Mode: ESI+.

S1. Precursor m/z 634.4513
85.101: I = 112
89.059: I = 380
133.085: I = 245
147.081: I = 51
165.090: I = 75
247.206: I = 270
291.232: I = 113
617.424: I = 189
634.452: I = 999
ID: Level 3: C33H60O10 | [M+NH4]+ | Nonoxynol-9 or isomer | CCCCCCCCCc1ccc(OCCOCCOCCOCCOCCOCCOCCOCCOCCO)cc1. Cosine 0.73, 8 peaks. tR 827 s.
Assigned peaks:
85.101 C6H13+
89.059 C4H9O2+
133.085 C6H13O3+
147.081 C10H11O+
165.090 C10H13O2+
247.206 C17H27O+
291.232 C19H31O2+
617.424 C33H61O10+ (NH3 lost)
634.452 C33H64NO10+ precursor

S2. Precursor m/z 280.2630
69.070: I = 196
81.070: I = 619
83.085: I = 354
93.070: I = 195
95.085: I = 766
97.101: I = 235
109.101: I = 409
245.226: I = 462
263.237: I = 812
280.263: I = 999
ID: Composition C18H34NO+; not identified further. (p = 1.00). tR 880 s.
Assigned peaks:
69.070 C5H9+
81.070 C6H9+
83.085 C6H11+
93.070 C7H9+
95.085 C7H11+
97.101 C7H13+
109.101 C8H13+
245.226 C18H29+ (H2O + NH3 lost)
263.237 C18H31O+ (NH3 lost)
280.263 C18H34NO+ precursor

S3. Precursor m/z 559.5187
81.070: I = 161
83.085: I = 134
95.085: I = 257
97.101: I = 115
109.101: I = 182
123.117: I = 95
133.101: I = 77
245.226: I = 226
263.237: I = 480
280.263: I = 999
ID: Composition C36H67N2O2+; not identified further. (p = 0.99). tR 887 s.
Assigned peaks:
81.070 C6H9+
83.085 C6H11+
95.085 C7H11+
97.101 C7H13+
109.101 C8H13+
123.117 C9H15+
133.101 C10H13+
245.226 C18H29+
263.237 C18H31O+
280.263 C18H34NO+

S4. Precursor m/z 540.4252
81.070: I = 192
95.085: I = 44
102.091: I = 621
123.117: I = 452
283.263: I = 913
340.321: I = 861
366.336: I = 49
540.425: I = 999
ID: Ion C31H58NO6+, likely [M+H]+ of C31H57NO6; structure open. (p = 0.96). tR 889 s.
Possible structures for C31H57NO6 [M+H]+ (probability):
CCCCCCCCCCCCCCCC(=O)OCCN1C(C)(C)CC(OC(=O)CCC(=O)O)CC1(C)C (in silico): 0.23
other: 0.77
Assigned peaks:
81.070 C6H9+
95.085 C7H11+
102.091 C5H12NO+
123.117 C9H15+
283.263 C18H35O2+
340.321 C21H42NO2+
366.336 C23H44NO2+
540.425 C31H58NO6+ precursor

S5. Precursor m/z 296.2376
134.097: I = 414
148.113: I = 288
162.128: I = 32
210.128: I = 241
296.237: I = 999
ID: Ion C21H30N+, likely [M+H]+ of C21H29N; structure open. (p = 0.95). tR 1049 s.
Assigned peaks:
134.097 C9H12N+
148.113 C10H14N+
162.128 C11H16N+
210.128 C15H16N+ (C6H14 lost)
296.237 C21H30N+ precursor

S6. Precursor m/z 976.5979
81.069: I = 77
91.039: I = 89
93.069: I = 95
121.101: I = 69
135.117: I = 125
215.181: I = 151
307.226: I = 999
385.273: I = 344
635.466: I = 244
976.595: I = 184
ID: Level 3: DGDG 16:3_22:6 | C53H82O15 | [M+NH4]+. tR 1070 s.
Assigned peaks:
81.069 C6H9+
91.039 C3H7O3+
93.069 C7H9+
121.101 C9H13+
135.117 C10H15+
215.181 C16H23+
307.226 C19H31O3+
385.273 C25H37O3+
635.466 C41H63O5+
976.595 C53H86NO15+ precursor

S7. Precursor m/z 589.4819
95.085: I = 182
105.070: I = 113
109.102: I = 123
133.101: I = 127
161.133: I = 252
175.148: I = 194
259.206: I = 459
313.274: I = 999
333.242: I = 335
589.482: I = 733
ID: Composition C37H65O5+; not identified further. Likely class: Glycerolipids. (p = 0.99). tR 1154 s.
Assigned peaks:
95.085 C7H11+
105.070 C8H9+
109.102 C8H13+
133.101 C10H13+
161.133 C12H17+
175.148 C13H19+
259.206 C18H27O+
313.274 C19H37O3+
333.242 C21H33O3+
589.482 C37H65O5+ precursor

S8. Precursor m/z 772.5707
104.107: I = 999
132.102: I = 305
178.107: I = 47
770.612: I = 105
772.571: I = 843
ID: Ion formula probably C46H78NO8+. tR 1209 s.
Assigned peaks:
104.107 C5H14NO+
132.102 C6H14NO2+
178.107 C7H16NO4+
772.571 C46H78NO8+ precursor

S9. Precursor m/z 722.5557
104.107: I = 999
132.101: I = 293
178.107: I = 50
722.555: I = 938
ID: Ion C42H76NO8+, likely [M+H]+ of C42H75NO8; structure open. (p = 0.98). tR 1212 s.
Assigned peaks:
104.107 C5H14NO+
132.101 C6H14NO2+
178.107 C7H16NO4+
722.555 C42H76NO8+ precursor

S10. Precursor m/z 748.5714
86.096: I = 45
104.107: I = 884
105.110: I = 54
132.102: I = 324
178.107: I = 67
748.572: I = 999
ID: Ion formula probably C44H78NO8+. tR 1229 s.
Assigned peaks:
86.096 C5H12N+
104.107 C5H14NO+
132.102 C6H14NO2+
178.107 C7H16NO4+
748.572 C44H78NO8+ precursor

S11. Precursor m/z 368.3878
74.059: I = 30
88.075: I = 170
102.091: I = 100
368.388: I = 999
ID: Ion C24H50NO+, likely [M+H]+ of C24H49NO; structure open. (p = 0.98). tR 1288 s.
Possible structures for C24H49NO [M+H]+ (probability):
tetracosanamide, CCCCCCCCCCCCCCCCCCCCCCCC(N)=O: 0.45
other: 0.55
Assigned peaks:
74.059 C3H8NO+
88.075 C4H10NO+
102.091 C5H12NO+
368.388 C24H50NO+ precursor

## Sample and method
Species: Symbiodiniaceae
Mass spectrometer: impact II
Preparation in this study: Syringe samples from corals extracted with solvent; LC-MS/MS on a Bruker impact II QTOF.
Sample: material: cultured algae
Project: Broward County SCTLD Diseased, Recovered, Healthy Corals, Cultured Symbiodiniaceae
MassIVE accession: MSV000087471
